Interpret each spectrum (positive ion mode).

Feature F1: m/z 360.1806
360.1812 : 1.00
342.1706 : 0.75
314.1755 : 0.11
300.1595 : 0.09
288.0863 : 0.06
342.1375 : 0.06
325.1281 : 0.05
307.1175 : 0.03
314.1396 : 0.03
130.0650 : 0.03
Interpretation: Ion formula C20H26NO5+; adduct and structure open. Confidence 1.00. Retention 4.1 min.
Annotated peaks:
360.1812 C20H26NO5+ precursor
342.1706 C20H24NO4+ (H2O lost)
314.1755 C19H24NO3+ (CH2O2 lost)
300.1595 C18H22NO3+ (C2H4O2 lost)
288.0863 C15H14NO5+ (C5H12 lost)

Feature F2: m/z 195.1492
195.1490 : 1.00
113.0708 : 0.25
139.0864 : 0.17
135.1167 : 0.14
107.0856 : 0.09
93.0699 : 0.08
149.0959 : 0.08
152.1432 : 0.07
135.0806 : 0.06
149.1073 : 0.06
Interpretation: Best ion formula, uncertain: C11H19N2O+. Confidence 0.59. Retention 3.9 min.
Annotated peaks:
195.1490 C11H19N2O+ precursor
152.1432 C10H18N+ (HNCO lost)
149.1073 C9H13N2+ (C2H6O lost)
149.0959 C10H13O+ (CH6N2 lost)
139.0864 C7H11N2O+ (C4H8 lost)
135.1167 C10H15+ (CH4N2O lost)
135.0806 C9H11O+ (C2H8N2 lost)
113.0708 C5H9N2O+ (C6H10 lost)
107.0856 C8H11+ (C3H8N2O lost)
93.0699 C7H9+

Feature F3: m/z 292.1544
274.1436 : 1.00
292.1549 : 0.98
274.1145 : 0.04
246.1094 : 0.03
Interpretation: C16H22NO4+; most likely C16H21NO4 as [M+H]+. No structure assigned. Confidence 0.80. Retention 4.0 min.
Possible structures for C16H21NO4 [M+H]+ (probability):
O=C1CC2CC3C(=O)C4(O)N5CCCC13C4(C2)C(O)CC5: 21%
O=C1C=C2C(O)(CCCN3CCC4=CCC(O)CC423)CO1: 4%
other: 75%
Annotated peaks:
292.1549 C16H22NO4+ precursor
274.1436 C16H20NO3+ (H2O lost)

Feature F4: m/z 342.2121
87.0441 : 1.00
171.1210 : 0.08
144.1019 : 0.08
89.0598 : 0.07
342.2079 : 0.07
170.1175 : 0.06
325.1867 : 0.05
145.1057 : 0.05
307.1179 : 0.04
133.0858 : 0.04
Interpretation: C14H32NO8+; most likely C14H28O8 as [M+NH4]+. No structure assigned. Confidence 0.96. Retention 4.1 min.
Possible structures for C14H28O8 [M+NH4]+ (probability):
formylmethyl hexaethylene glycol, O=CCOCCOCCOCCOCCOCCOCCO: 10%
CC(=O)OCCOCCOCCOCCOCCOCCO (in silico): 3%
other: 87%
Annotated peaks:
170.1175 C9H16NO2+
133.0858 C6H13O3+
89.0598 C4H9O2+
87.0441 C4H7O2+

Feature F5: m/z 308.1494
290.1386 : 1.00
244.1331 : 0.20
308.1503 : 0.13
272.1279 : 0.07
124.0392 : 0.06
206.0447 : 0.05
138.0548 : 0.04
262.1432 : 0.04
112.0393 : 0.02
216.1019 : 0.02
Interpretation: C16H22NO5+; most likely C16H21NO5 as [M+H]+. No structure assigned. Confidence 0.92. Retention 4.1 min.
Annotated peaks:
308.1503 C16H22NO5+ precursor
290.1386 C16H20NO4+ (H2O lost)
272.1279 C16H18NO3+ (2 H2O lost)
244.1331 C15H18NO2+ (CH2O2 + H2O lost)
206.0447 C10H8NO4+
138.0548 C7H8NO2+
124.0392 C6H6NO2+

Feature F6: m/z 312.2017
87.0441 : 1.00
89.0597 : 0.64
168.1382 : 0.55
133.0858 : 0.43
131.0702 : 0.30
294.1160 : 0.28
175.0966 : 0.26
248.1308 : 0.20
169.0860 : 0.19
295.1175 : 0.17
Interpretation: Ion formula C13H30NO7+; adduct and structure open. Confidence 1.00. Retention 4.0 min.
Annotated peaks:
169.0860 C9H13O3+
168.1382 C10H18NO+
133.0858 C6H13O3+
131.0702 C6H11O3+
89.0597 C4H9O2+
87.0441 C4H7O2+

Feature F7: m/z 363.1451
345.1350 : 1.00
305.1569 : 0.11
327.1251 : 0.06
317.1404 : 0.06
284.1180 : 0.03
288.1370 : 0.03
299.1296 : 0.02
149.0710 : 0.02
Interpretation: No confident match or formula. Retention 3.4 min.

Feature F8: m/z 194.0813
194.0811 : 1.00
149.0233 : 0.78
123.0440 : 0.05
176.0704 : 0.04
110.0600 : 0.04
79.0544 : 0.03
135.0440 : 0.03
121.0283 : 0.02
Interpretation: Ion formula C10H12NO3+; adduct and structure open. Class: Benzene and substituted derivatives. Confidence 1.00. Retention 4.1 min.
Annotated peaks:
194.0811 C10H12NO3+ precursor
176.0704 C10H10NO2+ (H2O lost)
149.0233 C8H5O3+ (C2H7N lost)
123.0440 C7H7O2+ (C3H5NO lost)
110.0600 C6H8NO+ (C4H4O2 lost)

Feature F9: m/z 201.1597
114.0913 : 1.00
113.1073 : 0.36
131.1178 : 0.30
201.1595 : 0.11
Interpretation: C10H21N2O2+; most likely C10H20N2O2 as [M+H]+. No structure assigned. Confidence 0.98. Retention 3.5 min.
Annotated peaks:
201.1595 C10H21N2O2+ precursor
131.1178 C6H15N2O+ (C4H6O lost)
114.0913 C6H12NO+ (C4H9NO lost)
113.1073 C6H13N2+ (C4H8O2 lost)

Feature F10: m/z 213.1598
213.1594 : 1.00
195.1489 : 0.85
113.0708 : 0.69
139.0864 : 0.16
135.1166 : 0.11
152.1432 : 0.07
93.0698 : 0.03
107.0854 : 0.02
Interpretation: Ion formula C11H21N2O2+; adduct and structure open. Confidence 1.00. Retention 3.8 min.
Annotated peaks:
213.1594 C11H21N2O2+ precursor
195.1489 C11H19N2O+ (H2O lost)
152.1432 C10H18N+ (CH3NO2 lost)
139.0864 C7H11N2O+ (C4H10O lost)
135.1166 C10H15+ (CH6N2O2 lost)
113.0708 C5H9N2O+

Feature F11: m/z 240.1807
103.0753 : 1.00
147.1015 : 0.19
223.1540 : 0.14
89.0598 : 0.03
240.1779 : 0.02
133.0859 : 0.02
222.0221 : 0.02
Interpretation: Best structure, with high confidence: Tetraglyme, COCCOCCOCCOCCOC (C10H22O5, [M+NH4]+). Class: Organooxygen compounds. Confidence 0.97. Retention 3.8 min.
Possible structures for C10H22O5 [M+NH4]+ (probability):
Tetraglyme, COCCOCCOCCOCCOC: 97%
other: 3%
Annotated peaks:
240.1779 C10H26NO5+ precursor
223.1540 C10H23O5+ (NH3 lost)
147.1015 C7H15O3+ from *CCOCCOCCOC
103.0753 C5H11O2+ from *CCOCCOC

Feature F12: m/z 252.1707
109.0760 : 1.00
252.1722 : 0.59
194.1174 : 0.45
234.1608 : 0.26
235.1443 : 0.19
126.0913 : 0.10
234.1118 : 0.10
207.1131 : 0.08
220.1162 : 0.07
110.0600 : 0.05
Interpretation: Unknown. Retention 3.9 min.

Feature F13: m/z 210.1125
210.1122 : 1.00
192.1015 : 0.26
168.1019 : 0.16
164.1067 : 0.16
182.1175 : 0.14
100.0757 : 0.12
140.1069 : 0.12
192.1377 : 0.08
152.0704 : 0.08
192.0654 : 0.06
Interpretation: Ion formula C11H16NO3+; adduct and structure open. Confidence 0.99. Retention 3.6 min.
Annotated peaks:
210.1122 C11H16NO3+ precursor
192.1015 C11H14NO2+ (H2O lost)
182.1175 C10H16NO2+ (CO lost)
168.1019 C9H14NO2+ (C2H2O lost)
164.1067 C10H14NO+ (CH2O2 lost)
152.0704 C8H10NO2+ (C3H6O lost)
140.1069 C8H14NO+ (C3H2O2 lost)
100.0757 C5H10NO+

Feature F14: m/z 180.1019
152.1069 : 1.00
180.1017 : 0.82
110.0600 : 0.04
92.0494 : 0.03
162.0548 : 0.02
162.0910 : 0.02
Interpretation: Best structure, with high confidence: fusaric acid, CCCCc1ccc(C(=O)O)nc1 (C10H13NO2, [M+H]+). Class: Pyridines and derivatives. Confidence 0.95. Retention 4.0 min.
Possible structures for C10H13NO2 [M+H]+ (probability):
fusaric acid, CCCCc1ccc(C(=O)O)nc1: 95%
other: 5%
Annotated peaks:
180.1017 C10H14NO2+ precursor
152.1069 C9H14NO+ (CO lost)

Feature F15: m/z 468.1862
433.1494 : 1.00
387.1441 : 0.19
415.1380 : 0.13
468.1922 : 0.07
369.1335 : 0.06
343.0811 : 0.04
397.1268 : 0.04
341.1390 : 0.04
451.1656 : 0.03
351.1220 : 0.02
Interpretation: C22H30NO10+; most likely C22H26O10 as [M+NH4]+. No structure assigned. Confidence 0.98. Retention 4.2 min.
Annotated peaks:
433.1494 C22H25O9+ (H2O + NH3 lost)
415.1380 C22H23O8+ (2 H2O + NH3 lost)
387.1441 C21H23O7+ (CH7NO3 lost)
369.1335 C21H21O6+ (CH9NO4 lost)

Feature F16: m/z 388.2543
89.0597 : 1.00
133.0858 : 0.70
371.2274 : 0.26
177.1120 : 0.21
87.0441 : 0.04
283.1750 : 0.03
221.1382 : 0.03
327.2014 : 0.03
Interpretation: Best structure, with high confidence: Octaethylene glycol, OCCOCCOCCOCCOCCOCCOCCOCCO (C16H34O9, [M+NH4]+). Class: Organooxygen compounds. Confidence 0.91. Retention 3.6 min.
Possible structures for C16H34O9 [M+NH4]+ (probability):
Octaethylene glycol, OCCOCCOCCOCCOCCOCCOCCOCCO: 91%
other: 9%
Annotated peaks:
371.2274 C16H35O9+ (NH3 lost)
177.1120 C8H17O4+ from *CCOCCOCCOCCO
133.0858 C6H13O3+ from *CCOCCOCCO
89.0597 C4H9O2+ from *CCOCCO

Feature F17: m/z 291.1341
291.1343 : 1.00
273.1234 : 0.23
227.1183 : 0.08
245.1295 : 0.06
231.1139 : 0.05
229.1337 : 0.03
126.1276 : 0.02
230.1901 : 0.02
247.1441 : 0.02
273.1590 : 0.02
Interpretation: Ion formula C15H19N2O4+; adduct and structure open. Confidence 0.99. Retention 3.7 min.
Annotated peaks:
291.1343 C15H19N2O4+ precursor
273.1234 C15H17N2O3+ (H2O lost)
247.1441 C14H19N2O2+ (CO2 lost)
229.1337 C14H17N2O+ (CH2O3 lost)
227.1183 C14H15N2O+ (CH2O2 + H2O lost)

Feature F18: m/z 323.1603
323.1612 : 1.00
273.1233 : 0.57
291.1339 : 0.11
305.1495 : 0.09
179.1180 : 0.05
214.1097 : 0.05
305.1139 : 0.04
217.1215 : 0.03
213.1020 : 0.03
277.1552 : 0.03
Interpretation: C16H23N2O5+; most likely C16H22N2O5 as [M+H]+. No structure assigned. Confidence 0.76. Retention 3.4 min.
Possible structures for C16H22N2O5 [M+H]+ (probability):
Terezine C, COC1=NC(OC)(C(C)C)C(=O)NC1(O)C(O)c1ccccc1: 17%
other: 83%
Annotated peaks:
323.1612 C16H23N2O5+ precursor
305.1495 C16H21N2O4+ (H2O lost)
291.1339 C15H19N2O4+ (CH4O lost)
277.1552 C15H21N2O3+ (CH2O2 lost)
273.1233 C15H17N2O3+ (CH6O2 lost)
217.1215 C14H17O2+
213.1020 C13H13N2O+
179.1180 C10H15N2O+

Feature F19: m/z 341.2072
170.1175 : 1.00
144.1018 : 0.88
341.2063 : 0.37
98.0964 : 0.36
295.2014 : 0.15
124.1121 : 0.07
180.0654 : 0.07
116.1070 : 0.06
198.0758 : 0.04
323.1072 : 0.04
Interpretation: Perindoprilat, CCCC(NC(C)C(=O)N1C(C(=O)O)CC2CCCCC21)C(=O)O or a close isomer (C17H28N2O5, [M+H]+). Class: Carboxylic acids and derivatives. Confidence 0.96. Retention 4.1 min.
Possible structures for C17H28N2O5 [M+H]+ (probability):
Perindoprilat, CCCC(NC(C)C(=O)N1C(C(=O)O)CC2CCCCC21)C(=O)O: 96%
other: 4%
Annotated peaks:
341.2063 C17H29N2O5+ precursor
295.2014 C16H27N2O3+ (CH2O2 lost)
198.0758 C9H12NO4+
180.0654 C9H10NO3+
170.1175 C9H16NO2+
144.1018 C7H14NO2+
124.1121 C8H14N+
116.1070 C6H14NO+
98.0964 C6H12N+

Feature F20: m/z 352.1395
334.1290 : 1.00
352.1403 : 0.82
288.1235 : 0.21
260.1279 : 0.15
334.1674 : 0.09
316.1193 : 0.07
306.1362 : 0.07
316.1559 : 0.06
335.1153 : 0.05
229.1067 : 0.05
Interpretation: Ion formula C17H22NO7+; adduct and structure open. Confidence 0.93. Retention 3.7 min.
Annotated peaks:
352.1403 C17H22NO7+ precursor
334.1290 C17H20NO6+ (H2O lost)
288.1235 C16H18NO4+ (CH2O2 + H2O lost)
260.1279 C15H18NO3+ (C2H4O4 lost)
229.1067 C11H17O5+

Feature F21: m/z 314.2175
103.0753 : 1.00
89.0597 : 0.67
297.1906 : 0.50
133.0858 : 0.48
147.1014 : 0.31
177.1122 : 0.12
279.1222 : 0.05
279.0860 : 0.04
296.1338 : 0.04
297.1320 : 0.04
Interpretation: C13H32NO7+; most likely C13H28O7 as [M+NH4]+. No structure assigned. Confidence 0.99. Retention 3.7 min.
Possible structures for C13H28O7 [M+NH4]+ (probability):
hexaethylene glycol monomethyl ether, COCCOCCOCCOCCOCCOCCO: 46%
other: 54%
Annotated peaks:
297.1906 C13H29O7+ (NH3 lost)
147.1014 C7H15O3+
133.0858 C6H13O3+
103.0753 C5H11O2+
89.0597 C4H9O2+

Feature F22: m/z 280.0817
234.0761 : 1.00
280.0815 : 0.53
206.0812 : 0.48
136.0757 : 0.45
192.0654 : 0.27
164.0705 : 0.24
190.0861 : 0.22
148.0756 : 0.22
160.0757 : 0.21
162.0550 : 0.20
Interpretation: Ion formula C13H14NO6+; adduct and structure open. Confidence 1.00. Retention 3.9 min.
Annotated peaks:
280.0815 C13H14NO6+ precursor
234.0761 C12H12NO4+ (CH2O2 lost)
206.0812 C11H12NO3+ (C2H2O3 lost)
192.0654 C10H10NO3+ (C3H4O3 lost)
190.0861 C11H12NO2+ (C2H2O4 lost)
164.0705 C9H10NO2+
162.0550 C9H8NO2+
160.0757 C10H10NO+
148.0756 C9H10NO+
136.0757 C8H10NO+

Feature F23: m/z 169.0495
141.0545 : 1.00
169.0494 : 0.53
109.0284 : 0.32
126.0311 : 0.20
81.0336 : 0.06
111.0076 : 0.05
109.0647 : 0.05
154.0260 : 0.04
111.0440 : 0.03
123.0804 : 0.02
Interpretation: C8H9O4+; most likely C8H8O4 as [M+H]+. No structure assigned. Confidence 0.84. Retention 3.4 min.
Possible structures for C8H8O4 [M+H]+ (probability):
2,6-Dimethoxyquinone, COC1=CC(=O)C=C(OC)C1=O: 30%
2,5-Dimethoxy-1,4-benzoquinone, COC1=CC(=O)C(OC)=CC1=O: 17%
4,5-dimethoxycyclohexa-3,5-diene-1,2-dione, COC1=CC(=O)C(=O)C=C1OC: 9%
3,5-dimethoxycyclohexa-3,5-diene-1,2-dione, COC1=CC(=O)C(=O)C(OC)=C1: 5%
other: 39%
Annotated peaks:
169.0494 C8H9O4+ precursor
141.0545 C7H9O3+ (CO lost)
126.0311 C6H6O3+•
111.0076 C5H3O3+ (C3H6O lost)
109.0284 C6H5O2+ (C2H4O2 lost)
81.0336 C5H5O+ (C3H4O3 lost)

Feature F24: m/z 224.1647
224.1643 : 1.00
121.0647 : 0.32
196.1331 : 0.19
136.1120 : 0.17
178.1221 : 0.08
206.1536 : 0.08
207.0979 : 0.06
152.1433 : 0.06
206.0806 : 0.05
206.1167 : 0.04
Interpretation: C13H22NO2+; most likely C13H21NO2 as [M+H]+. No structure assigned. Confidence 0.85. Retention 3.6 min.
Annotated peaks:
224.1643 C13H22NO2+ precursor
206.1536 C13H20NO+ (H2O lost)
196.1331 C11H18NO2+ (C2H4 lost)
178.1221 C11H16NO+ (C2H6O lost)
152.1433 C10H18N+ (C3H4O2 lost)
136.1120 C9H14N+ (C4H8O2 lost)
121.0647 C8H9O+

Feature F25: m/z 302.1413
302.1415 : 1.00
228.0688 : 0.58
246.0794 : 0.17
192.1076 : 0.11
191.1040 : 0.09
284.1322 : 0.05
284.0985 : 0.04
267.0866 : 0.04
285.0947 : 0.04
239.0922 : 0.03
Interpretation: No confident match or formula. Retention 3.4 min.

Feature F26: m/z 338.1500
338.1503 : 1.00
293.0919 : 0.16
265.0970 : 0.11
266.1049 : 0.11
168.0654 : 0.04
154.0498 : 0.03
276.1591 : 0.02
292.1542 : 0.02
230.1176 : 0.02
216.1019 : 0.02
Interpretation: Zolpidem carboxylic acid, Cc1ccc2nc(-c3ccc(C(=O)O)cc3)c(CC(=O)N(C)C)n2c1 or a close isomer (C19H19N3O3, [M+H]+). Class: Azoles. Confidence 0.97. Retention 4.1 min.
Possible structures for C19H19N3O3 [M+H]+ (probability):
Zolpidem carboxylic acid, Cc1ccc2nc(-c3ccc(C(=O)O)cc3)c(CC(=O)N(C)C)n2c1: 30%
Cc1ccc(-c2nc3ccc(C(=O)O)cn3c2CC(=O)N(C)C)cc1: 25%
other: 45%
Annotated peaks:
338.1503 C19H20N3O3+ precursor
293.0919 C17H13N2O3+ (C2H7N lost)
266.1049 C16H14N2O2+•
265.0970 C16H13N2O2+ (C3H7NO lost)
230.1176 C14H16NO2+
216.1019 C13H14NO2+
168.0654 C8H10NO3+
154.0498 C7H8NO3+

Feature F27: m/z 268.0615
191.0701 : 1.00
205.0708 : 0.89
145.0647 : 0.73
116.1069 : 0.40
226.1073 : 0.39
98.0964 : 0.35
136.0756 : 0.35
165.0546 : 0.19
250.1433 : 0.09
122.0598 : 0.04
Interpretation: Formula C10H12F3NO2S ([M+H]+), rings plus double bonds: 4. No structure assigned. Retention 3.4 min.
Annotated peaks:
205.0708 C9H10F3NO+•
191.0701 C9H13F2S+ (CFNO2 lost)
165.0546 C7H11F2S+
145.0647 C10H9O+
136.0756 C8H10NO+
122.0598 C7H8NO+
98.0964 C6H12N+

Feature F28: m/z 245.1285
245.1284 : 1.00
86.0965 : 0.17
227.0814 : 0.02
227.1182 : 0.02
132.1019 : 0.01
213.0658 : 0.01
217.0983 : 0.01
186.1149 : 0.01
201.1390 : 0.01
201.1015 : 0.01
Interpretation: Ion formula C14H17N2O2+; adduct and structure open. Confidence 0.99. Retention 3.5 min.
Annotated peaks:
245.1284 C14H17N2O2+ precursor
227.1182 C14H15N2O+ (H2O lost)
201.1390 C13H17N2+ (CO2 lost)
86.0965 C5H12N+

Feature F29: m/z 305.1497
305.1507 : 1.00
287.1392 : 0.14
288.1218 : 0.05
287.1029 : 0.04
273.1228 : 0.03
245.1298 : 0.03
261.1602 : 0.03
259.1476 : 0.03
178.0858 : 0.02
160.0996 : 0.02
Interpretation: Ion formula C16H21N2O4+; adduct and structure open. Confidence 0.97. Retention 3.8 min.
Annotated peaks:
305.1507 C16H21N2O4+ precursor
287.1392 C16H19N2O3+ (H2O lost)
273.1228 C15H17N2O3+ (CH4O lost)
261.1602 C15H21N2O2+ (CO2 lost)
178.0858 C10H12NO2+
160.0996 C10H12N2+•

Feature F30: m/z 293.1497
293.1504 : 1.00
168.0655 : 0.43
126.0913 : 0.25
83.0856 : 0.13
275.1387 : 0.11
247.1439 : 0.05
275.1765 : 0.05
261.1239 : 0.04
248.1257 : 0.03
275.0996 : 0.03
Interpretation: Ion formula C15H21N2O4+; adduct and structure open. Confidence 0.97. Retention 3.9 min.
Annotated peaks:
293.1504 C15H21N2O4+ precursor
275.1387 C15H19N2O3+ (H2O lost)
261.1239 C14H17N2O3+ (CH4O lost)
247.1439 C14H19N2O2+ (CH2O2 lost)
168.0655 C8H10NO3+
126.0913 C7H12NO+
83.0856 C6H11+

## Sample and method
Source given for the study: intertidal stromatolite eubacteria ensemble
Instrument: Q Exactive
Preparation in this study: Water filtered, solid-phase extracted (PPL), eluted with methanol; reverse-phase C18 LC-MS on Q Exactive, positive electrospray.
Sample: method: C18 reverse phase, positive ESI, Q Exactive; site: S1; setting: stromatolite barrage pool; material: pool water (dissolved organic matter)
Study: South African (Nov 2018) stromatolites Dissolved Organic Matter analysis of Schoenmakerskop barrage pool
